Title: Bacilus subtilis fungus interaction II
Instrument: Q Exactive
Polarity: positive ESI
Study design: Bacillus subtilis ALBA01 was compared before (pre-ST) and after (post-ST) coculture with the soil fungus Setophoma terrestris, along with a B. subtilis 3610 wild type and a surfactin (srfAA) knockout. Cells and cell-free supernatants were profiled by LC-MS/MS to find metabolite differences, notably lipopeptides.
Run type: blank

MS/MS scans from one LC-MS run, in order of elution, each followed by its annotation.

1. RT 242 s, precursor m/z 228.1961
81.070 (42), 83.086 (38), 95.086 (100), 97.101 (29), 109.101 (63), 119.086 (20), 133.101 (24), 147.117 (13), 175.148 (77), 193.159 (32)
Ion formula C13H26NO2+; adduct and structure open.
Annotated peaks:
81.070 C6H9+
83.086 C6H11+
95.086 C7H11+
97.101 C7H13+
109.101 C8H13+
119.086 C9H11+
133.101 C10H13+ (loss of C3H13NO2)
147.117 C11H15+ (loss of C2H11NO2)
175.148 C13H19+ (loss of 2 H2O + NH3)
193.159 C13H21O+ (loss of H2O + NH3)

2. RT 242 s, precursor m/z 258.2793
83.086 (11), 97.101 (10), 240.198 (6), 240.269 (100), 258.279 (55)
Likely formula C16H35NO ([M+H]+, ion C16H36NO+).
Structure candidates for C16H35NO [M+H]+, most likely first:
1-aminohexadecan-2-ol, CCCCCCCCCCCCCCC(O)CN 0.22
CCCCCCCCCCCCC(O)CCCN (in silico) 0.03
not listed 0.75
Annotated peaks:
83.086 C6H11+
97.101 C7H13+
240.269 C16H34N+ (loss of H2O)
258.279 C16H36NO+ precursor

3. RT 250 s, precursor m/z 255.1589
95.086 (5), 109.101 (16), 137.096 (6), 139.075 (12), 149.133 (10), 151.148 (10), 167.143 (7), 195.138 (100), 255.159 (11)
Ion formula C14H23O4+; adduct and structure open.
Annotated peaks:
95.086 C7H11+
109.101 C8H13+
137.096 C9H13O+
139.075 C8H11O2+
149.133 C11H17+
151.148 C11H19+
167.143 C11H19O+ (loss of C3H4O3)
195.138 C12H19O2+ (loss of C2H4O2)
255.159 C14H23O4+ precursor

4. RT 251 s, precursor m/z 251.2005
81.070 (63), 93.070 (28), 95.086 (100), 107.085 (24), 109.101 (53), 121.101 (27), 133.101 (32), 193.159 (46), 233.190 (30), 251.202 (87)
Ion formula C16H27O2+; adduct and structure open.
Annotated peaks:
81.070 C6H9+
93.070 C7H9+
95.086 C7H11+
107.085 C8H11+
109.101 C8H13+
121.101 C9H13+
133.101 C10H13+
193.159 C13H21O+ (loss of C3H6O)
233.190 C16H25O+ (loss of H2O)
251.202 C16H27O2+ precursor

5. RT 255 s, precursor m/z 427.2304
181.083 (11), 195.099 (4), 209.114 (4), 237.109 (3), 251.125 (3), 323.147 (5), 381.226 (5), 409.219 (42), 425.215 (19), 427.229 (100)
Likely formula C20H36O8 ([M+Na]+, ion C20H36NaO8+).
Annotated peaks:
181.083 C8H14NaO3+
195.099 C9H16NaO3+
209.114 C10H18NaO3+
237.109 C11H18NaO4+
251.125 C12H20NaO4+
323.147 C15H24NaO6+
381.226 C19H34NaO6+ (loss of CH2O2)
409.219 C20H34NaO7+ (loss of H2O)
427.229 C20H36NaO8+ precursor

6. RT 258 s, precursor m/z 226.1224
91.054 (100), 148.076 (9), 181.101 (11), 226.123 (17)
Ion formula C15H16NO+; adduct and structure open.
Annotated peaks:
91.054 C7H7+
148.076 C9H10NO+ (loss of C6H6)
181.101 C14H13+ (loss of CH3NO)
226.123 C15H16NO+ precursor

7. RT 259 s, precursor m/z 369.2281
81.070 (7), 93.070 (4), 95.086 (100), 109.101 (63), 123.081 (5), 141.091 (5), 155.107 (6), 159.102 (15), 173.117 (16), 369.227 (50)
Ion formula C20H33O6+; adduct and structure open.
Annotated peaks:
81.070 C6H9+
93.070 C7H9+
95.086 C7H11+
109.101 C8H13+
123.081 C8H11O+
141.091 C8H13O2+
155.107 C9H15O2+
159.102 C8H15O3+
173.117 C9H17O3+
369.227 C20H33O6+ precursor

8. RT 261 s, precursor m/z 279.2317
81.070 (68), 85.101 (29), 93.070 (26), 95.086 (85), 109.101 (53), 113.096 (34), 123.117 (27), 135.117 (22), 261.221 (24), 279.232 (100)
Ion formula C18H31O2+; adduct and structure open.
Annotated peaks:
81.070 C6H9+
85.101 C6H13+
93.070 C7H9+
95.086 C7H11+
109.101 C8H13+
113.096 C7H13O+
123.117 C9H15+
135.117 C10H15+
261.221 C18H29O+ (loss of H2O)
279.232 C18H31O2+ precursor

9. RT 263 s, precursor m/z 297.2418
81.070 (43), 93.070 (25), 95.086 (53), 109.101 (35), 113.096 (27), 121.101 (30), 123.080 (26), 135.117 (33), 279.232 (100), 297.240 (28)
Ion formula C18H33O3+; adduct and structure open.
Annotated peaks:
81.070 C6H9+
93.070 C7H9+
95.086 C7H11+
109.101 C8H13+
113.096 C7H13O+
121.101 C9H13+
123.080 C8H11O+
135.117 C10H15+
279.232 C18H31O2+ (loss of H2O)
297.240 C18H33O3+ precursor

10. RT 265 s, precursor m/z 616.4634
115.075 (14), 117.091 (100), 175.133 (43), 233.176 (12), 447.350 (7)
PPG (10), CC(O)COC(C)COC(C)COC(C)COC(C)COC(C)COC(C)COC(C)COC(C)COC(C)CO or a close isomer (C30H62O11, [M+NH4]+).
Structure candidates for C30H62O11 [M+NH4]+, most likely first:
PPG (10), CC(O)COC(C)COC(C)COC(C)COC(C)COC(C)COC(C)COC(C)COC(C)COC(C)CO 0.48
CC(O)COC(C)COC(C)COC(C)COC(C)COCC(C)OCC(C)OCC(C)OCC(C)OCC(C)O 0.10
not listed 0.42
Annotated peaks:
115.075 C6H11O2+
117.091 C6H13O2+
175.133 C9H19O3+
233.176 C12H25O4+

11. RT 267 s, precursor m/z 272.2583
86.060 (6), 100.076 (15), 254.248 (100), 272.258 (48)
Likely formula C16H33NO2 ([M+H]+, ion C16H34NO2+).
Structure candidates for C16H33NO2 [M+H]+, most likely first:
CCCCCCCCCCCCN1CCOC(O)C1 (in silico) 0.11
not listed 0.89
Annotated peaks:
86.060 C4H8NO+
100.076 C5H10NO+
254.248 C16H32NO+ (loss of H2O)
272.258 C16H34NO2+ precursor

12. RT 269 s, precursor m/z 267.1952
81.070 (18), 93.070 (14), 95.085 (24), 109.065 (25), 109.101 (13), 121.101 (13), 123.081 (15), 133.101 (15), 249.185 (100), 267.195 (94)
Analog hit: FA 18:2;O3 | [M+H-2H2O]+ | delta -26.0157 | -C2H2. (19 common, 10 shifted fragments) That gives C16H27O3+. The scaffold is a hypothesis.
Annotated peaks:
81.070 C6H9+
93.070 C7H9+
95.085 C7H11+
109.065 C7H9O+
109.101 C8H13+
121.101 C9H13+
123.081 C8H11O+
133.101 C10H13+
249.185 C16H25O2+ (loss of H2O)
267.195 C16H27O3+ precursor

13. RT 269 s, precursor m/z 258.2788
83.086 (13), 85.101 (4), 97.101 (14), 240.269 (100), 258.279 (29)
Likely formula C16H35NO ([M+H]+, ion C16H36NO+).
Structure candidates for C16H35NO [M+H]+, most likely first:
1-aminohexadecan-2-ol, CCCCCCCCCCCCCCC(O)CN 0.22
CCCCCCCCCCCCC(O)CCCN (in silico) 0.03
not listed 0.75
Annotated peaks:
83.086 C6H11+
85.101 C6H13+
97.101 C7H13+
240.269 C16H34N+ (loss of H2O)
258.279 C16H36NO+ precursor

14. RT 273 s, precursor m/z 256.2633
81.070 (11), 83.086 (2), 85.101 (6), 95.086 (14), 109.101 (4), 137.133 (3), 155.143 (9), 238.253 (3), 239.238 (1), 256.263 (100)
Likely formula C16H33NO ([M+H]+, ion C16H34NO+).
Structure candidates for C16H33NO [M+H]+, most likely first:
CCCCCCCCCCCC=CCC(N)CO (in silico) 0.09
16-aminohexadecan-2-one, CC(=O)CCCCCCCCCCCCCCN 0.06
not listed 0.85
Annotated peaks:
81.070 C6H9+
83.086 C6H11+
85.101 C6H13+
95.086 C7H11+
109.101 C8H13+
137.133 C10H17+
155.143 C10H19O+
238.253 C16H32N+ (loss of H2O)
239.238 C16H31O+ (loss of NH3)
256.263 C16H34NO+ precursor

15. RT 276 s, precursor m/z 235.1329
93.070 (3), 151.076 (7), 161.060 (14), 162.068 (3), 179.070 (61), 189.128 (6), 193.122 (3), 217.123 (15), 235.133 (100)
Ion formula C14H19O3+; adduct and structure open.
Annotated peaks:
93.070 C7H9+
151.076 C9H11O2+ (loss of C5H8O)
161.060 C10H9O2+ (loss of C4H10O)
179.070 C10H11O3+ (loss of C4H8)
189.128 C13H17O+ (loss of CH2O2)
193.122 C12H17O2+ (loss of C2H2O)
217.123 C14H17O2+ (loss of H2O)
235.133 C14H19O3+ precursor

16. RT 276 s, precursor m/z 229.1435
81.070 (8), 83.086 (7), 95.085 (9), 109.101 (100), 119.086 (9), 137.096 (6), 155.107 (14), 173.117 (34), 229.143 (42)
Ion formula C12H21O4+; adduct and structure open.
Annotated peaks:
81.070 C6H9+
83.086 C6H11+
95.085 C7H11+
109.101 C8H13+
119.086 C9H11+
137.096 C9H13O+ (loss of C3H8O3)
155.107 C9H15O2+ (loss of C3H6O2)
173.117 C9H17O3+ (loss of C3H4O)
229.143 C12H21O4+ precursor

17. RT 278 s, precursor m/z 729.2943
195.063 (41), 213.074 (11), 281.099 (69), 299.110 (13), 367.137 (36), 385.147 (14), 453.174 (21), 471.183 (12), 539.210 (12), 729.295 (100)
Likely formula C32H50O17 ([M+Na]+, ion C32H50NaO17+).
Structure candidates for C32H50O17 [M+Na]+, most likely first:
CC(O)CC(=O)OC(C)CC(=O)OC(C)CC(=O)OC(C)CC(=O)OC(C)CC(=O)OC(C)CC(=O)OC(C)CC(=O)OC(C)CC(=O)O (in silico) 0.23
not listed 0.77
Annotated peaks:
195.063 C8H12NaO4+
213.074 C8H14NaO5+
281.099 C12H18NaO6+
299.110 C12H20NaO7+
367.137 C16H24NaO8+
385.147 C16H26NaO9+
471.183 C20H32NaO11+
729.295 C32H50NaO17+ precursor

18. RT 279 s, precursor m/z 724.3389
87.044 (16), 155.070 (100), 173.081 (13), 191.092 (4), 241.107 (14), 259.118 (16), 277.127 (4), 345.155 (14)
Likely formula C32H50O17 ([M+NH4]+, ion C32H54NO17+).
Structure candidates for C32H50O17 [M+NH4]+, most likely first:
CC(O)CC(=O)OC(C)CC(=O)OC(C)CC(=O)OC(C)CC(=O)OC(C)CC(=O)OC(C)CC(=O)OC(C)CC(=O)OC(C)CC(=O)O (in silico) 0.24
not listed 0.76
Annotated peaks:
87.044 C4H7O2+
155.070 C8H11O3+
173.081 C8H13O4+
191.092 C8H15O5+
241.107 C12H17O5+
259.118 C12H19O6+
277.127 C12H21O7+
345.155 C16H25O8+

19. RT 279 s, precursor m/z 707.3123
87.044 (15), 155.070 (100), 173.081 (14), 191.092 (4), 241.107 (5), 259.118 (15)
Ion formula C32H51O17+; adduct and structure open.
Annotated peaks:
87.044 C4H7O2+
155.070 C8H11O3+
173.081 C8H13O4+
191.092 C8H15O5+
241.107 C12H17O5+
259.118 C12H19O6+

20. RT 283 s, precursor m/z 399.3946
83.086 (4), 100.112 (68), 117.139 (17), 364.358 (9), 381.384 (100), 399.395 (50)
Likely formula C24H50N2O2 ([M+H]+, ion C24H51N2O2+).
Structure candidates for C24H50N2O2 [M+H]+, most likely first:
N-(6-aminohexyl)-12-hydroxyoctadecanamide, CCCCCCC(O)CCCCCCCCCCC(=O)NCCCCCCN 0.30
CCCCCCCCCCCCCCCC(O)CC(=O)NCCCCCCN (in silico) 0.04
CCCCCCCCC(O)CCCCCCCCC(=O)NCCCCCCN (in silico) 0.03
not listed 0.63
Annotated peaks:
83.086 C6H11+
100.112 C6H14N+
117.139 C6H17N2+
364.358 C24H46NO+ (loss of H2O + NH3)
381.384 C24H49N2O+ (loss of H2O)
399.395 C24H51N2O2+ precursor

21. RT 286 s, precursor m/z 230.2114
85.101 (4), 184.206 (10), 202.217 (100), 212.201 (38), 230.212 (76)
Likely formula C13H27NO2 ([M+H]+, ion C13H28NO2+).
Annotated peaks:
85.101 C6H13+
184.206 C12H26N+ (loss of CH2O2)
202.217 C12H28NO+ (loss of CO)
212.201 C13H26NO+ (loss of H2O)
230.212 C13H28NO2+ precursor

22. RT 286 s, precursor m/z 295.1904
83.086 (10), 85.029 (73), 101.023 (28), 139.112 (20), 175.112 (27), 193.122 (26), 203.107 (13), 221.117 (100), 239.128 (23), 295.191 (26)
Likely formula C17H26O4 ([M+H]+, ion C17H27O4+).
Annotated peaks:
83.086 C6H11+
85.029 C4H5O2+
101.023 C4H5O3+
139.112 C9H15O+
175.112 C12H15O+
193.122 C12H17O2+
221.117 C13H17O3+ (loss of C4H10O)
239.128 C13H19O4+ (loss of C4H8)
295.191 C17H27O4+ precursor

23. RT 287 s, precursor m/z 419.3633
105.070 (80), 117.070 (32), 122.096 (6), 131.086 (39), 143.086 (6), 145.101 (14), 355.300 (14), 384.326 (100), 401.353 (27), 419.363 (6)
Likely formula C26H46N2O2 ([M+H]+, ion C26H47N2O2+).
Annotated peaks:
105.070 C8H9+
117.070 C9H9+
122.096 C8H12N+
131.086 C10H11+
143.086 C11H11+
145.101 C11H13+
355.300 C25H39O+ (loss of CH8N2O)
384.326 C26H42NO+ (loss of H2O + NH3)
401.353 C26H45N2O+ (loss of H2O)
419.363 C26H47N2O2+ precursor

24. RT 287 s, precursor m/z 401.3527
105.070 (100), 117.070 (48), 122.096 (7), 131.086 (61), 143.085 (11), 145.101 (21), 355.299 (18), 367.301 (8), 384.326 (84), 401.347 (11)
Ion formula C26H45N2O+; adduct and structure open. Possibly an in-source product of 23.
Annotated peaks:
105.070 C8H9+
117.070 C9H9+
122.096 C8H12N+
131.086 C10H11+
143.085 C11H11+
145.101 C11H13+
355.299 C25H39O+ (loss of CH6N2)
384.326 C26H42NO+ (loss of NH3)

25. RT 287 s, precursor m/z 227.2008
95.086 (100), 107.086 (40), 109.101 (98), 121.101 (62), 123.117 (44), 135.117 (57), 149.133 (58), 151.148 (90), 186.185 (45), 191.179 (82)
Likely formula C14H26O2 ([M+H]+, ion C14H27O2+).
Annotated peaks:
95.086 C7H11+
107.086 C8H11+
109.101 C8H13+
121.101 C9H13+
123.117 C9H15+
149.133 C11H17+ (loss of C3H10O2)
151.148 C11H19+ (loss of C3H8O2)
191.179 C14H23+ (loss of 2 H2O)

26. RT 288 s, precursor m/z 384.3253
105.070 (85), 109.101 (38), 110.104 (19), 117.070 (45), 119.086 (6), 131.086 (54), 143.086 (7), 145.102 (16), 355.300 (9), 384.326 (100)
Ion formula C26H42NO+; adduct and structure open.
Annotated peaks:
105.070 C8H9+
109.101 C8H13+
117.070 C9H9+
119.086 C9H11+
131.086 C10H11+
143.086 C11H11+
145.102 C11H13+
355.300 C25H39O+ (loss of CH3N)
384.326 C26H42NO+ precursor

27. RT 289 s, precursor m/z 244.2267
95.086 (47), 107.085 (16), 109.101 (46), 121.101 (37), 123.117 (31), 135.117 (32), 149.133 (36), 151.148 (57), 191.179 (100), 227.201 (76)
Ion formula C14H30NO2+; adduct and structure open.
Annotated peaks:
95.086 C7H11+
107.085 C8H11+
109.101 C8H13+
121.101 C9H13+
123.117 C9H15+
149.133 C11H17+ (loss of C3H13NO2)
151.148 C11H19+ (loss of C3H11NO2)
191.179 C14H23+ (loss of 2 H2O + NH3)
227.201 C14H27O2+ (loss of NH3)

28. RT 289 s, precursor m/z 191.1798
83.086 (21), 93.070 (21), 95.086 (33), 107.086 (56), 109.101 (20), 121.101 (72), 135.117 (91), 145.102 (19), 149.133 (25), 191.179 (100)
Ion formula C14H23+; adduct and structure open.
Annotated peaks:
83.086 C6H11+
93.070 C7H9+ (loss of C7H14)
95.086 C7H11+ (loss of C7H12)
107.086 C8H11+ (loss of C6H12)
109.101 C8H13+ (loss of C6H10)
121.101 C9H13+ (loss of C5H10)
135.117 C10H15+ (loss of C4H8)
149.133 C11H17+ (loss of C3H6)
191.179 C14H23+ precursor

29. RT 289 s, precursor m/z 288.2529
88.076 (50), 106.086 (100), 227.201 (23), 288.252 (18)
Lauryl diethanolamide, CCCCCCCCCCCC(=O)N(CCO)CCO or a close isomer (C16H33NO3, [M+H]+).
Structure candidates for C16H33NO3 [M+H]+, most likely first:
Lauryl diethanolamide, CCCCCCCCCCCC(=O)N(CCO)CCO 0.16
not listed 0.84
Annotated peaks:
88.076 C4H10NO+
106.086 C4H12NO2+
227.201 C14H27O2+ (loss of C2H7NO)
288.252 C16H34NO3+ precursor

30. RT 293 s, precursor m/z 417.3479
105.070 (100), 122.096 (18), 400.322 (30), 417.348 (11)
Ion formula probably C26H45N2O2+.
Annotated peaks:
105.070 C8H9+
122.096 C8H12N+
400.322 C26H42NO2+ (loss of NH3)
417.348 C26H45N2O2+ precursor
